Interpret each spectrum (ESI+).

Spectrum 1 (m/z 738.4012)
strong (>30%): 463.281 481.292 [C30H41O5+]
medium (5-30%): 95.049 [C6H7O+] 97.064 [C6H9O+] 111.079 [C7H11O+] 159.116 [C12H15+] 161.095 [C11H13O+] 189.127 [C13H17O+] 499.304 625.329
What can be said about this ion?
[M+NH4]+ of C38H56O13. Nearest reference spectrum Cucurbitacin B 2-O-beta-D-glucoside, CC(=O)OC(C)(C)C=CC(=O)C(C)(O)C1C(O)CC2(C)C3CC=C4C(CC(OC5OC(CO)C(O)C(O)C5O)C(=O)C4(C)C)C3(C)C(=O)CC12C; the fit is partial, so an isomer is as likely. Retention 3.5 min.

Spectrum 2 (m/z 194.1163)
strong (>30%): 135.043 [C8H7O2+ (loss of C3H9N)] 194.116 [C11H16NO2+ precursor]
medium (5-30%): 111.968 129.978
weak (<5%): 88.952 107.049 [C7H7O+ (loss of C4H9NO)] 108.960 130.016 152.994 170.960
Which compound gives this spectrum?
Ion formula C11H16NO2+; adduct and structure open. Retention 3.5 min.
Chance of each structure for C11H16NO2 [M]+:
(4-carboxyphenyl)methyl-trimethylazanium, C[N+](C)(C)Cc1ccc(C(=O)O)cc1 0.37
something else 0.63

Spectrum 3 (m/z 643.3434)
strong (>30%): 95.049 [C6H7O+] 97.064 [C6H9O+] 111.080 [C7H11O+] 135.080 [C9H11O+] 149.095 [C10H13O+] 161.095 [C11H13O+] 175.111 [C12H15O+] 625.333 [C36H49O9+ (loss of H2O)]
medium (5-30%): 119.085 [C9H11+] 189.126 [C13H17O+]
What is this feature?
Ion formula C36H51O10+; adduct and structure open. Retention 3.4 min.

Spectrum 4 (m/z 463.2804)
strong (>30%): 95.049 [C6H7O+] 161.095 [C11H13O+] 187.111 [C13H15O+] 463.281 [C30H39O4+ precursor]
medium (5-30%): 107.085 [C8H11+] 159.116 [C12H15+] 171.116 [C13H15+] 189.126 [C13H17O+] 211.147 [C16H19+] 445.272 [C30H37O3+ (loss of H2O)]
What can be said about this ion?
Tentative composition C30H39O4+. Retention 3.4 min.

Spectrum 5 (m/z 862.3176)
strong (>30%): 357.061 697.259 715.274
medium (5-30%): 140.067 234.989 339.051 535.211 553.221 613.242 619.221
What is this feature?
Unknown. Retention 3.4 min.

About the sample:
Source: Cucumis melo
Acquired on: Q Exactive
Treatment: TasA
Material: seed radicle
Study: Bacterized roots 3 (missing samples)
Keywords: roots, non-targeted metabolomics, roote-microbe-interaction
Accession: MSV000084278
